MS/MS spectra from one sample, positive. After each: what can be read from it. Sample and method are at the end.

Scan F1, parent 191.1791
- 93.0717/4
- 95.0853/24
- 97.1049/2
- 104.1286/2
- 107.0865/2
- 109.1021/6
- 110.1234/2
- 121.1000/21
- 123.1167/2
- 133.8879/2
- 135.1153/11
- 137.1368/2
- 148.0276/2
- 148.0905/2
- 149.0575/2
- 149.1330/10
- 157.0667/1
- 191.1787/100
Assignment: Composition C14H23+; not identified further. Observed at 1028 s.
Peak assignments: 95.0853 C7H11+; 107.0865 C8H11+; 109.1021 C8H13+; 121.1000 C9H13+; 123.1167 C9H15+; 135.1153 C10H15+; 149.1330 C11H17+; 191.1787 precursor

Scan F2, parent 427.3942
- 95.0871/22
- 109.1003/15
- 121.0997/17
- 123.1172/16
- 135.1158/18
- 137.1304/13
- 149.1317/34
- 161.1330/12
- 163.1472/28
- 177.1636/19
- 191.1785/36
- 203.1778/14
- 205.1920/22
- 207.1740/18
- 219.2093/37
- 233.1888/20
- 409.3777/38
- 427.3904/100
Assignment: Composition C30H51O+; not identified further. Class: Prenol lipids. Observed at 1020 s.
Peak assignments: 95.0871 C7H11+; 109.1003 C8H13+; 121.0997 C9H13+; 123.1172 C9H15+; 135.1158 C10H15+; 137.1304 C10H17+; 149.1317 C11H17+; 161.1330 C12H17+; 163.1472 C12H19+; 177.1636 C13H21+; 191.1785 C14H23+; 203.1778 C15H23+; 205.1920 C15H25+; 207.1740 C14H23O+; 219.2093 C16H27+; 233.1888 C16H25O+; 409.3777 C30H49+; 427.3904 precursor

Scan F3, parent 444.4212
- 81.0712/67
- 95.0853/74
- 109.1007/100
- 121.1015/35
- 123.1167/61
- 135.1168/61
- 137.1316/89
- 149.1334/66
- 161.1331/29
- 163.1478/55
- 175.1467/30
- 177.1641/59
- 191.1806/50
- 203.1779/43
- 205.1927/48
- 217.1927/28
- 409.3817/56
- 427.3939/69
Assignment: Likely formula C30H50O ([M+NH4]+, ion C30H54NO+). Observed at 1032 s.
Peak assignments: 81.0712 C6H9+; 95.0853 C7H11+; 109.1007 C8H13+; 121.1015 C9H13+; 123.1167 C9H15+; 135.1168 C10H15+; 137.1316 C10H17+; 149.1334 C11H17+; 161.1331 C12H17+; 163.1478 C12H19+; 175.1467 C13H19+; 177.1641 C13H21+; 191.1806 C14H23+; 203.1779 C15H23+; 205.1927 C15H25+; 217.1927 C16H25+; 409.3817 C30H49+; 427.3939 C30H51O+
Candidates, with the chance of each: 2,3-Oxidosqualene, CC(C)=CCCC(C)=CCCC(C)=CCCC=C(C)CCC=C(C)CCC1OC1(C)C as [M+NH4]+ 18%; C=CC(C)(O)CCC=C(C)CCC=C(C)CCC=C(C)CCC=C(C)CCC=C(C)C as [M+NH4]+ 4%; 12-hydroxysqualene, CC(C)=CCCC(C)=CCCC(C)=CCC(O)C=C(C)CCC=C(C)CCC=C(C)C as [M+NH4]+ 3%; CC(C)=CCCC(C)(O)C1CCC2(C)C1CCC1C3(C)CCC(N)C(C)(C)C3CCC12C as [M+H]+ 3%; something else 72%

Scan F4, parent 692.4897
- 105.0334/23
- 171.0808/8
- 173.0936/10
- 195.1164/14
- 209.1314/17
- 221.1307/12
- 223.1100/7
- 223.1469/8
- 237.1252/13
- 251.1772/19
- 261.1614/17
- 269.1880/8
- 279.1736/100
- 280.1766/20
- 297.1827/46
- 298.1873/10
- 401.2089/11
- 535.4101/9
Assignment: Likely formula C43H62O6 ([M+NH4]+, ion C43H66NO6+). Observed at 1019 s.
Peak assignments: 105.0334 C7H5O+; 171.0808 C12H11O+; 173.0936 C12H13O+; 195.1164 C15H15+; 209.1314 C16H17+; 221.1307 C17H17+; 223.1100 C16H15O+; 223.1469 C17H19+; 237.1252 C17H17O+; 251.1772 C19H23+; 261.1614 C20H21+; 269.1880 C19H25O+; 279.1736 C20H23O+; 297.1827 C20H25O2+; 535.4101 C36H55O3+

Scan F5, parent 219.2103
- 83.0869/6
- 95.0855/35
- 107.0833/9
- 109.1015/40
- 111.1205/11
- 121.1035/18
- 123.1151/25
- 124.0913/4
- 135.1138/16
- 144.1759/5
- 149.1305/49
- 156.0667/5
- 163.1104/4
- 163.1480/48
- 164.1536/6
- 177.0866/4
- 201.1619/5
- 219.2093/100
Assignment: Composition C16H27+; not identified further. Observed at 1030 s.
Peak assignments: 83.0869 C6H11+; 95.0855 C7H11+; 109.1015 C8H13+; 123.1151 C9H15+; 149.1305 C11H17+; 163.1480 C12H19+; 219.2093 precursor

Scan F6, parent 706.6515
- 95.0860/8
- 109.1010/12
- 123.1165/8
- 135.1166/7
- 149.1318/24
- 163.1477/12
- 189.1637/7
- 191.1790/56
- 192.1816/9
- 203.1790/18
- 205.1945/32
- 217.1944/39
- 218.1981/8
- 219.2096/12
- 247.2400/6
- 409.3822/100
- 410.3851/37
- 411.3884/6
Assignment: Likely formula C48H80O2 ([M+NH4]+, ion C48H84NO2+). Class: Prenol lipids. Observed at 1031 s.
Peak assignments: 95.0860 C7H11+; 109.1010 C8H13+; 123.1165 C9H15+; 135.1166 C10H15+; 149.1318 C11H17+; 163.1477 C12H19+; 189.1637 C14H21+; 191.1790 C14H23+; 203.1790 C15H23+; 205.1945 C15H25+; 217.1944 C16H25+; 219.2096 C16H27+; 247.2400 C18H31+; 409.3822 C30H49+
Candidates for C48H80O2 [M+NH4]+, with the chance of each: CCCCCC=CCC=CCCCCCCCC(=O)OC1CCC2(C)C3=C(CCC2C1(C)C)C1(C)CCC(C(C)CCC=C(C)C)C1(C)CC3 36%; C=C(C)C1CCC2(C)CCC3(C)C(CCC4C5(C)CCC(OC(=O)CC=CCCCCCCCC=CCCCCC)C(C)(C)C5CCC43C)C12 10%; something else 54%

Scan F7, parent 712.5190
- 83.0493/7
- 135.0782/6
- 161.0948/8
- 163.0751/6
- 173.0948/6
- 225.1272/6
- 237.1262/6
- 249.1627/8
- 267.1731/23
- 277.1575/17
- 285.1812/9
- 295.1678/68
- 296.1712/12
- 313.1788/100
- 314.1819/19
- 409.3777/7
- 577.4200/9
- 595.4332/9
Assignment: Likely formula C43H66O7 ([M+NH4]+, ion C43H70NO7+). Observed at 1009 s.
Peak assignments: 83.0493 C5H7O+; 135.0782 C9H11O+; 161.0948 C11H13O+; 163.0751 C10H11O2+; 173.0948 C12H13O+; 225.1272 C16H17O+; 237.1262 C17H17O+; 249.1627 C19H21+; 267.1731 C19H23O+; 277.1575 C20H21O+; 285.1812 C19H25O2+; 295.1678 C20H23O2+; 313.1788 C20H25O3+; 409.3777 C30H49+; 577.4200 C38H57O4+; 595.4332 C38H59O5+

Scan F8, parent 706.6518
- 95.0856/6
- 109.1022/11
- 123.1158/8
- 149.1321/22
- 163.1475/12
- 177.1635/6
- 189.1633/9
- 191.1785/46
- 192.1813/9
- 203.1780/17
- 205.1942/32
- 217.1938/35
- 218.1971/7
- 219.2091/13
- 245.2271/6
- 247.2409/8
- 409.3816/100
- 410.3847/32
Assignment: Likely formula C48H80O2 ([M+NH4]+, ion C48H84NO2+). Class: Prenol lipids. Observed at 1034 s.
Peak assignments: 95.0856 C7H11+; 109.1022 C8H13+; 123.1158 C9H15+; 149.1321 C11H17+; 163.1475 C12H19+; 177.1635 C13H21+; 189.1633 C14H21+; 191.1785 C14H23+; 203.1780 C15H23+; 205.1942 C15H25+; 217.1938 C16H25+; 219.2091 C16H27+; 245.2271 C18H29+; 247.2409 C18H31+; 409.3816 C30H49+
Candidates for C48H80O2 [M+NH4]+, with the chance of each: CCCCCC=CCC=CCCCCCCCC(=O)OC1CCC2(C)C3=C(CCC2C1(C)C)C1(C)CCC(C(C)CCC=C(C)C)C1(C)CC3 11%; C=C(C)C1CCC2(C)CCC3(C)C(CCC4C5(C)CCC(OC(=O)CC=CCCCCCCCC=CCCCCC)C(C)(C)C5CCC43C)C12 11%; something else 78%

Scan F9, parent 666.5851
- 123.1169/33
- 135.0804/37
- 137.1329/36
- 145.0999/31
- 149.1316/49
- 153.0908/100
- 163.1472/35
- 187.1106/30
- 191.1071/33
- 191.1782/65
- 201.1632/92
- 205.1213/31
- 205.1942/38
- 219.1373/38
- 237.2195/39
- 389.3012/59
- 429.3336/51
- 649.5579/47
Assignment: Composition C44H76NO3+; not identified further. Observed at 1033 s.
Peak assignments: 123.1169 C9H15+; 135.0804 C9H11O+; 137.1329 C10H17+; 145.0999 C11H13+; 149.1316 C11H17+; 153.0908 C9H13O2+; 163.1472 C12H19+; 187.1106 C13H15O+; 191.1071 C12H15O2+; 191.1782 C14H23+; 201.1632 C15H21+; 205.1213 C13H17O2+; 205.1942 C15H25+; 219.1373 C14H19O2+; 237.2195 C16H29O+; 389.3012 C25H41O3+; 429.3336 C28H45O3+; 649.5579 C44H73O3+

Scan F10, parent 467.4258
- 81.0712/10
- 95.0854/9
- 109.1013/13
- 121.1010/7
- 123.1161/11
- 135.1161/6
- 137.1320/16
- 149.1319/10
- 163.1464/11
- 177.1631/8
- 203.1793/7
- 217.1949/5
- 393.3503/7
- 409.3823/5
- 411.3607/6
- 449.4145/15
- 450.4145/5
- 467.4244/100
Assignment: Likely formula C33H54O ([M+H]+, ion C33H55O+). Class: Prenol lipids. Observed at 1033 s.
Peak assignments: 81.0712 C6H9+; 95.0854 C7H11+; 109.1013 C8H13+; 121.1010 C9H13+; 123.1161 C9H15+; 135.1161 C10H15+; 137.1320 C10H17+; 149.1319 C11H17+; 163.1464 C12H19+; 177.1631 C13H21+; 203.1793 C15H23+; 217.1949 C16H25+; 393.3503 C29H45+; 409.3823 C30H49+; 411.3607 C29H47O+; 449.4145 C33H53+; 467.4244 precursor

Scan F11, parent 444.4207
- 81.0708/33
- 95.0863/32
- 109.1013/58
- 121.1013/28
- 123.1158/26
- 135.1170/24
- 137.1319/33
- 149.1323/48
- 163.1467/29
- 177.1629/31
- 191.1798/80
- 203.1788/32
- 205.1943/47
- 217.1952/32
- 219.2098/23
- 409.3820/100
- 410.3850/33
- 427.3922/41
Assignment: Composition C30H54NO+; not identified further. Class: Prenol lipids. Observed at 1030 s.
Peak assignments: 81.0708 C6H9+; 95.0863 C7H11+; 109.1013 C8H13+; 121.1013 C9H13+; 123.1158 C9H15+; 135.1170 C10H15+; 137.1319 C10H17+; 149.1323 C11H17+; 163.1467 C12H19+; 177.1629 C13H21+; 191.1798 C14H23+; 203.1788 C15H23+; 205.1943 C15H25+; 217.1952 C16H25+; 219.2098 C16H27+; 409.3820 C30H49+; 427.3922 C30H51O+

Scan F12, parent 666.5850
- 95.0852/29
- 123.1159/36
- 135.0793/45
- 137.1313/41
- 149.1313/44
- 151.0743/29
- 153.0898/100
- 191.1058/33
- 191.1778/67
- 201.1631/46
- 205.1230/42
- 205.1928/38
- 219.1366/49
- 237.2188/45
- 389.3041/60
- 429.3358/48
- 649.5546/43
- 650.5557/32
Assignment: Composition C44H76NO3+; not identified further. Observed at 1016 s.
Peak assignments: 95.0852 C7H11+; 123.1159 C9H15+; 135.0793 C9H11O+; 137.1313 C10H17+; 149.1313 C11H17+; 151.0743 C9H11O2+; 153.0898 C9H13O2+; 191.1058 C12H15O2+; 191.1778 C14H23+; 201.1631 C15H21+; 205.1230 C13H17O2+; 205.1928 C15H25+; 219.1366 C14H19O2+; 237.2188 C16H29O+; 389.3041 C25H41O3+; 429.3358 C28H45O3+; 649.5546 C44H73O3+; 650.5557 C43H72NO3+

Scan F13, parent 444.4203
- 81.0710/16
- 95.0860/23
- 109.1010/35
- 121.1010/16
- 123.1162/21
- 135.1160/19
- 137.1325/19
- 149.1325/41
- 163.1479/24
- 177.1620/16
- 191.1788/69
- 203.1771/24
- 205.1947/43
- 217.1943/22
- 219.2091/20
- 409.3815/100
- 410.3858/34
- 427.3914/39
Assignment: Likely formula C30H50O ([M+NH4]+, ion C30H54NO+). Observed at 1029 s.
Peak assignments: 81.0710 C6H9+; 95.0860 C7H11+; 109.1010 C8H13+; 121.1010 C9H13+; 123.1162 C9H15+; 135.1160 C10H15+; 137.1325 C10H17+; 149.1325 C11H17+; 163.1479 C12H19+; 177.1620 C13H21+; 191.1788 C14H23+; 203.1771 C15H23+; 205.1947 C15H25+; 217.1943 C16H25+; 219.2091 C16H27+; 409.3815 C30H49+; 427.3914 C30H51O+
Candidates for C30H50O [M+NH4]+, with the chance of each: beta-amyrin, CC1(C)CCC2(C)CCC3(C)C(=CCC4C5(C)CCC(O)C(C)(C)C5CCC43C)C2C1 22%; CC(C)C1=C2CCC3(C)C(CCC4C5(C)CCC(O)C(C)(C)C5CCC43C)C2(C)CC1 4%; something else 74%

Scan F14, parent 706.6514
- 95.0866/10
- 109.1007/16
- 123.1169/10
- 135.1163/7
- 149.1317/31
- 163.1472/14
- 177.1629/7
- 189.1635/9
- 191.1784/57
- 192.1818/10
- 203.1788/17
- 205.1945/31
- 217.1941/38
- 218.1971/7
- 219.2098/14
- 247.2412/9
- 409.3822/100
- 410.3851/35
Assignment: Likely formula C48H80O2 ([M+NH4]+, ion C48H84NO2+). Class: Prenol lipids. Observed at 1036 s.
Peak assignments: 95.0866 C7H11+; 109.1007 C8H13+; 123.1169 C9H15+; 135.1163 C10H15+; 149.1317 C11H17+; 163.1472 C12H19+; 177.1629 C13H21+; 189.1635 C14H21+; 191.1784 C14H23+; 203.1788 C15H23+; 205.1945 C15H25+; 217.1941 C16H25+; 219.2098 C16H27+; 247.2412 C18H31+; 409.3822 C30H49+
Candidates for C48H80O2 [M+NH4]+, with the chance of each: CCCCCC=CCC=CCCCCCCCC(=O)OC1CCC2(C)C3=C(CCC2C1(C)C)C1(C)CCC(C(C)CCC=C(C)C)C1(C)CC3 36%; C=C(C)C1CCC2(C)CCC3(C)C(CCC4C5(C)CCC(OC(=O)CC=CCCCCCCCC=CCCCCC)C(C)(C)C5CCC43C)C12 10%; something else 54%

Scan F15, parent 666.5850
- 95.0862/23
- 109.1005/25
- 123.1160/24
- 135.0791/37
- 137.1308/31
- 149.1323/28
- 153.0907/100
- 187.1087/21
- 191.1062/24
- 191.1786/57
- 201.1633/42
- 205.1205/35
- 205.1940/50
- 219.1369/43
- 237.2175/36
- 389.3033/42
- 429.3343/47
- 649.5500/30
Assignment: Likely formula C44H72O3 ([M+NH4]+, ion C44H76NO3+). Observed at 1017 s.
Peak assignments: 95.0862 C7H11+; 109.1005 C8H13+; 123.1160 C9H15+; 135.0791 C9H11O+; 137.1308 C10H17+; 149.1323 C11H17+; 153.0907 C9H13O2+; 191.1062 C12H15O2+; 191.1786 C14H23+; 201.1633 C15H21+; 205.1205 C13H17O2+; 205.1940 C15H25+; 219.1369 C14H19O2+; 389.3033 C25H41O3+; 429.3343 C28H45O3+; 649.5500 C44H73O3+
Candidates for C44H72O3 [M+NH4]+, with the chance of each: CCCCCCCCCCCCCCCC(=O)Oc1cc2c(c(C)c1C)OC(C)(CCC=C(C)CCC=C(C)CCC=C(C)C)CC2 (in silico) 9%; CCCCCCCCCCCCCCC(=O)Oc1c(C)c(C)c2c(c1C)CCC(C)(CCC=C(C)CCC=C(C)CCC=C(C)C)O2 (in silico) 4%; CCCCCCCCCCCCCCCC(=O)Oc1cc(C)c2c(c1C)CCC(C)(CCC=C(C)CCC=C(C)CCC=C(C)C)O2 (in silico) 3%; something else 84%

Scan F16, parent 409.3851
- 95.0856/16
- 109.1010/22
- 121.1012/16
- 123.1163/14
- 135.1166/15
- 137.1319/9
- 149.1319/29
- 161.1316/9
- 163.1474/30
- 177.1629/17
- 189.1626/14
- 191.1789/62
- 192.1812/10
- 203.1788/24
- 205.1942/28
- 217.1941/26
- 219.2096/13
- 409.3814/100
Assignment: Composition C30H49+; not identified further. Observed at 1041 s.
Peak assignments: 95.0856 C7H11+; 109.1010 C8H13+; 121.1012 C9H13+; 123.1163 C9H15+; 135.1166 C10H15+; 137.1319 C10H17+; 149.1319 C11H17+; 161.1316 C12H17+; 163.1474 C12H19+; 177.1629 C13H21+; 189.1626 C14H21+; 191.1789 C14H23+; 203.1788 C15H23+; 205.1942 C15H25+; 217.1941 C16H25+; 219.2096 C16H27+; 409.3814 precursor

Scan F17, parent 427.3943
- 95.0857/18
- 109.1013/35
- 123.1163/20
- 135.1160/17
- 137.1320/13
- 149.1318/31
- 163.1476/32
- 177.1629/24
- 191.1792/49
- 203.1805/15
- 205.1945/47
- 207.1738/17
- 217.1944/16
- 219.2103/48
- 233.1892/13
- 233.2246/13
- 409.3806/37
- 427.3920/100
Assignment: Composition C30H51O+; not identified further. Class: Prenol lipids. Observed at 1024 s.
Peak assignments: 95.0857 C7H11+; 109.1013 C8H13+; 123.1163 C9H15+; 135.1160 C10H15+; 137.1320 C10H17+; 149.1318 C11H17+; 163.1476 C12H19+; 177.1629 C13H21+; 191.1792 C14H23+; 203.1805 C15H23+; 205.1945 C15H25+; 207.1738 C14H23O+; 217.1944 C16H25+; 219.2103 C16H27+; 233.1892 C16H25O+; 233.2246 C17H29+; 409.3806 C30H49+; 427.3920 precursor

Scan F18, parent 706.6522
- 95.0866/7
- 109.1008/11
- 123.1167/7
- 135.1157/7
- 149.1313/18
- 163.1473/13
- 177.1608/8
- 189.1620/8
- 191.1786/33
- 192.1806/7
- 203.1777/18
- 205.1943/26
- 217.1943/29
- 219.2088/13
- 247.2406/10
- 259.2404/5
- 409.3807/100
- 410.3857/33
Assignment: Likely formula C48H80O2 ([M+NH4]+, ion C48H84NO2+). Class: Prenol lipids. Observed at 1019 s.
Peak assignments: 95.0866 C7H11+; 109.1008 C8H13+; 123.1167 C9H15+; 135.1157 C10H15+; 149.1313 C11H17+; 163.1473 C12H19+; 189.1620 C14H21+; 191.1786 C14H23+; 203.1777 C15H23+; 205.1943 C15H25+; 217.1943 C16H25+; 219.2088 C16H27+; 247.2406 C18H31+; 259.2404 C19H31+; 409.3807 C30H49+
Candidates for C48H80O2 [M+NH4]+, with the chance of each: CCCCCC=CCC=CCCCCCCCC(=O)OC1CCC2(C)C3=C(CCC2C1(C)C)C1(C)CCC(C(C)CCC=C(C)C)C1(C)CC3 36%; C=C(C)C1CCC2(C)CCC3(C)C(CCC4C5(C)CCC(OC(=O)CC=CCCCCCCCC=CCCCCC)C(C)(C)C5CCC43C)C12 10%; something else 54%

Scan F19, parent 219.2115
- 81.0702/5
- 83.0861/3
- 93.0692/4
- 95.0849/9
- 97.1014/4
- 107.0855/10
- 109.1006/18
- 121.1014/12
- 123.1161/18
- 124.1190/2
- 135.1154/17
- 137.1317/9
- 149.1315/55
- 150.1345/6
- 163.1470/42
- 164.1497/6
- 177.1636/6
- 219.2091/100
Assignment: Composition C16H27+; not identified further. Observed at 1043 s.
Peak assignments: 81.0702 C6H9+; 83.0861 C6H11+; 93.0692 C7H9+; 95.0849 C7H11+; 97.1014 C7H13+; 107.0855 C8H11+; 109.1006 C8H13+; 121.1014 C9H13+; 123.1161 C9H15+; 135.1154 C10H15+; 137.1317 C10H17+; 149.1315 C11H17+; 163.1470 C12H19+; 177.1636 C13H21+; 219.2091 precursor

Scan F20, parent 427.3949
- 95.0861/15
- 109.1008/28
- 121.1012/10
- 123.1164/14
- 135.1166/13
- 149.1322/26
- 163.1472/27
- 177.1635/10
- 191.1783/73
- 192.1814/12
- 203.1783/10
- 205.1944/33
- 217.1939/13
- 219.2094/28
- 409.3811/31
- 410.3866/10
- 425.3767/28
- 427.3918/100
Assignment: Composition C30H51O+; not identified further. Observed at 1049 s.
Peak assignments: 95.0861 C7H11+; 109.1008 C8H13+; 121.1012 C9H13+; 123.1164 C9H15+; 135.1166 C10H15+; 149.1322 C11H17+; 163.1472 C12H19+; 177.1635 C13H21+; 191.1783 C14H23+; 203.1783 C15H23+; 205.1944 C15H25+; 217.1939 C16H25+; 219.2094 C16H27+; 409.3811 C30H49+; 427.3918 precursor

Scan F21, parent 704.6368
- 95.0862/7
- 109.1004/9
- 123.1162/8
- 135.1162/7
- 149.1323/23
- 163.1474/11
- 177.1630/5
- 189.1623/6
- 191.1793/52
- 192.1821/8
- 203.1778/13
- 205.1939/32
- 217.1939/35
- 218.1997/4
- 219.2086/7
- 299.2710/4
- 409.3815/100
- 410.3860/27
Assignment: Likely formula C48H78O2 ([M+NH4]+, ion C48H82NO2+). Observed at 1050 s.
Peak assignments: 95.0862 C7H11+; 109.1004 C8H13+; 123.1162 C9H15+; 135.1162 C10H15+; 149.1323 C11H17+; 163.1474 C12H19+; 177.1630 C13H21+; 189.1623 C14H21+; 191.1793 C14H23+; 203.1778 C15H23+; 205.1939 C15H25+; 217.1939 C16H25+; 219.2086 C16H27+; 299.2710 C22H35+; 409.3815 C30H49+
Candidates for C48H78O2 [M+NH4]+, with the chance of each: C=C(C)C1CCC2(C)CCC3(C)C(CCC4C5(C)CCC(OC(=O)CCCCCCCC=CCC=CCC=CCC)C(C)(C)C5CCC43C)C12 5%; CCCCCC=CCC=CCC=CCCCCC(=O)OC1CCC2(C)C3=C(CCC2C1(C)C)C1(C)CCC(C(C)CCC=C(C)C)C1(C)CC3 4%; CCC=CCC=CCC=CCCCCCCCC(=O)OC1CCC2(C)C(CCC3(C)C2CC=C2C4C(C)C(C)CCC4(C)CCC23C)C1(C)C 4%; something else 87%

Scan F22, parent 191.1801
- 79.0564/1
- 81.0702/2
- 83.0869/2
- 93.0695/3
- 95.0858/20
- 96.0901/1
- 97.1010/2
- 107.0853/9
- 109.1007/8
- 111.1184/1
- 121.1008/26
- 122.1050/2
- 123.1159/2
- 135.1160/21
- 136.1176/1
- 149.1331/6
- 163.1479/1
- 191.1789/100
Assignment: Composition C14H23+; not identified further. Observed at 1041 s.
Peak assignments: 81.0702 C6H9+; 83.0869 C6H11+; 93.0695 C7H9+; 95.0858 C7H11+; 97.1010 C7H13+; 107.0853 C8H11+; 109.1007 C8H13+; 121.1008 C9H13+; 123.1159 C9H15+; 135.1160 C10H15+; 149.1331 C11H17+; 163.1479 C12H19+; 191.1789 precursor

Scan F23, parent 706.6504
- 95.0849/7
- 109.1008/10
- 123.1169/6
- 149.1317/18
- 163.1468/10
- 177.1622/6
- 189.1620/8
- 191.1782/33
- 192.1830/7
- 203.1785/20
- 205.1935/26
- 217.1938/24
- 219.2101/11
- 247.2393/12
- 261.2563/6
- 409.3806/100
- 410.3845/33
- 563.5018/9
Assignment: Likely formula C48H80O2 ([M+NH4]+, ion C48H84NO2+). Class: Prenol lipids. Observed at 1017 s.
Peak assignments: 95.0849 C7H11+; 109.1008 C8H13+; 123.1169 C9H15+; 149.1317 C11H17+; 163.1468 C12H19+; 177.1622 C13H21+; 189.1620 C14H21+; 191.1782 C14H23+; 203.1785 C15H23+; 205.1935 C15H25+; 217.1938 C16H25+; 219.2101 C16H27+; 247.2393 C18H31+; 261.2563 C19H33+; 409.3806 C30H49+
Candidates for C48H80O2 [M+NH4]+, with the chance of each: CCCCCC=CCC=CCCCCCCCC(=O)OC1CCC2(C)C3=C(CCC2C1(C)C)C1(C)CCC(C(C)CCC=C(C)C)C1(C)CC3 36%; C=C(C)C1CCC2(C)CCC3(C)C(CCC4C5(C)CCC(OC(=O)CC=CCCCCCCCC=CCCCCC)C(C)(C)C5CCC43C)C12 10%; something else 54%

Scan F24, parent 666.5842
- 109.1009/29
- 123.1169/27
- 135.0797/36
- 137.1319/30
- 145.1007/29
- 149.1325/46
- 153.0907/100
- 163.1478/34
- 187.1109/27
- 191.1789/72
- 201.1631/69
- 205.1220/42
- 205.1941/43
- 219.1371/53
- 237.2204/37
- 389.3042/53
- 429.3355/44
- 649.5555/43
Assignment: Likely formula C44H72O3 ([M+NH4]+, ion C44H76NO3+). Observed at 1027 s.
Peak assignments: 109.1009 C8H13+; 123.1169 C9H15+; 135.0797 C9H11O+; 137.1319 C10H17+; 145.1007 C11H13+; 149.1325 C11H17+; 153.0907 C9H13O2+; 163.1478 C12H19+; 187.1109 C13H15O+; 191.1789 C14H23+; 201.1631 C15H21+; 205.1220 C13H17O2+; 205.1941 C15H25+; 219.1371 C14H19O2+; 237.2204 C16H29O+; 389.3042 C25H41O3+; 429.3355 C28H45O3+; 649.5555 C44H73O3+
Candidates for C44H72O3 [M+NH4]+, with the chance of each: CCCCCCCCCCCCCCCC(=O)Oc1cc2c(c(C)c1C)OC(C)(CCC=C(C)CCC=C(C)CCC=C(C)C)CC2 (in silico) 9%; CCCCCCCCCCCCCCC(=O)Oc1c(C)c(C)c2c(c1C)CCC(C)(CCC=C(C)CCC=C(C)CCC=C(C)C)O2 (in silico) 4%; CCCCCCCCCCCCCCCC(=O)Oc1cc(C)c2c(c1C)CCC(C)(CCC=C(C)CCC=C(C)CCC=C(C)C)O2 (in silico) 3%; something else 84%

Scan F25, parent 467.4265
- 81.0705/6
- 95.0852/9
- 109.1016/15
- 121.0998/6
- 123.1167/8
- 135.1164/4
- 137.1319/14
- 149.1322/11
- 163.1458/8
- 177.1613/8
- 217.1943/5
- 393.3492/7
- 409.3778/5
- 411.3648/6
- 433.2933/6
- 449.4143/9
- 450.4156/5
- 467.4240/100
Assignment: Likely formula C33H54O ([M+H]+, ion C33H55O+). Observed at 1032 s.
Peak assignments: 81.0705 C6H9+; 95.0852 C7H11+; 109.1016 C8H13+; 121.0998 C9H13+; 123.1167 C9H15+; 135.1164 C10H15+; 137.1319 C10H17+; 149.1322 C11H17+; 163.1458 C12H19+; 177.1613 C13H21+; 217.1943 C16H25+; 393.3492 C29H45+; 409.3778 C30H49+; 411.3648 C29H47O+; 449.4143 C33H53+; 467.4240 precursor

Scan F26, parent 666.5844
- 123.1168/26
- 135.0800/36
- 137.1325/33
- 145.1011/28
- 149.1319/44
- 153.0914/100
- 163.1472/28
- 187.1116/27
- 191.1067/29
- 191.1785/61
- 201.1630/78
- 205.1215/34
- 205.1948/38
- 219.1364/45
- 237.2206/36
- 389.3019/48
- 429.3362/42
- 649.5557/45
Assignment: Likely formula C44H72O3 ([M+NH4]+, ion C44H76NO3+). Observed at 1026 s.
Peak assignments: 123.1168 C9H15+; 135.0800 C9H11O+; 137.1325 C10H17+; 145.1011 C11H13+; 149.1319 C11H17+; 153.0914 C9H13O2+; 163.1472 C12H19+; 187.1116 C13H15O+; 191.1067 C12H15O2+; 191.1785 C14H23+; 201.1630 C15H21+; 205.1215 C13H17O2+; 205.1948 C15H25+; 219.1364 C14H19O2+; 237.2206 C16H29O+; 389.3019 C25H41O3+; 429.3362 C28H45O3+; 649.5557 C44H73O3+
Candidates for C44H72O3 [M+NH4]+, with the chance of each: CCCCCCCCCCCCCCCC(=O)Oc1cc2c(c(C)c1C)OC(C)(CCC=C(C)CCC=C(C)CCC=C(C)C)CC2 (in silico) 9%; CCCCCCCCCCCCCCC(=O)Oc1c(C)c(C)c2c(c1C)CCC(C)(CCC=C(C)CCC=C(C)CCC=C(C)C)O2 (in silico) 4%; CCCCCCCCCCCCCCCC(=O)Oc1cc(C)c2c(c1C)CCC(C)(CCC=C(C)CCC=C(C)CCC=C(C)C)O2 (in silico) 3%; something else 84%

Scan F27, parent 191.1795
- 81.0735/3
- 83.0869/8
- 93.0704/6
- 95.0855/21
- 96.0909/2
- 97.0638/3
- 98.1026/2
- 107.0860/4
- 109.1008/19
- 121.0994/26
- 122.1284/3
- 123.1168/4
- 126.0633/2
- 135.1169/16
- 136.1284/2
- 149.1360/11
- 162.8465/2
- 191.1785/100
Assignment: Composition C14H23+; not identified further. Observed at 1027 s.
Peak assignments: 83.0869 C6H11+; 93.0704 C7H9+; 95.0855 C7H11+; 107.0860 C8H11+; 109.1008 C8H13+; 121.0994 C9H13+; 123.1168 C9H15+; 135.1169 C10H15+; 191.1785 precursor

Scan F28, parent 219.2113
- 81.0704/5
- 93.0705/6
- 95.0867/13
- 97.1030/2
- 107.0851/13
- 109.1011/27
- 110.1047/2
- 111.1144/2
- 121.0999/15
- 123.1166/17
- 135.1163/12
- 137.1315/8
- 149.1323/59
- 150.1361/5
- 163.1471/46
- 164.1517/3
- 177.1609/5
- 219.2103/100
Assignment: Composition C16H27+; not identified further. Observed at 1042 s.
Peak assignments: 81.0704 C6H9+; 93.0705 C7H9+; 95.0867 C7H11+; 107.0851 C8H11+; 109.1011 C8H13+; 121.0999 C9H13+; 123.1166 C9H15+; 135.1163 C10H15+; 137.1315 C10H17+; 149.1323 C11H17+; 163.1471 C12H19+; 219.2103 precursor

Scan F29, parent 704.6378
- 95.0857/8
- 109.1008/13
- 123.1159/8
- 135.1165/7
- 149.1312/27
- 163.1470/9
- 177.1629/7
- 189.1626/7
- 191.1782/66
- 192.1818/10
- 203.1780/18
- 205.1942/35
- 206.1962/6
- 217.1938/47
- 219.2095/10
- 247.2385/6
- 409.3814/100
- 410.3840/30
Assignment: Likely formula C48H78O2 ([M+NH4]+, ion C48H82NO2+). Class: Prenol lipids. Observed at 1047 s.
Peak assignments: 95.0857 C7H11+; 109.1008 C8H13+; 123.1159 C9H15+; 135.1165 C10H15+; 149.1312 C11H17+; 163.1470 C12H19+; 177.1629 C13H21+; 189.1626 C14H21+; 191.1782 C14H23+; 203.1780 C15H23+; 205.1942 C15H25+; 217.1938 C16H25+; 219.2095 C16H27+; 247.2385 C18H31+; 409.3814 C30H49+
Candidates for C48H78O2 [M+NH4]+, with the chance of each: C=C(C)C1CCC2(C)CCC3(C)C(CCC4C5(C)CCC(OC(=O)CCCCCCCC=CCC=CCC=CCC)C(C)(C)C5CCC43C)C12 5%; CCCCCC=CCC=CCC=CCCCCC(=O)OC1CCC2(C)C3=C(CCC2C1(C)C)C1(C)CCC(C(C)CCC=C(C)C)C1(C)CC3 4%; CCC=CCC=CCC=CCCCCCCCC(=O)OC1CCC2(C)C(CCC3(C)C2CC=C2C4C(C)C(C)CCC4(C)CCC23C)C1(C)C 4%; something else 87%

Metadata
Sample origin: Euphorbia peplus
MS platform: Maxis II q-TOF
Preparation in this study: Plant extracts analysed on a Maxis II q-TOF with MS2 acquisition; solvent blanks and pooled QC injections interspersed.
Project: Various plant parts
Repository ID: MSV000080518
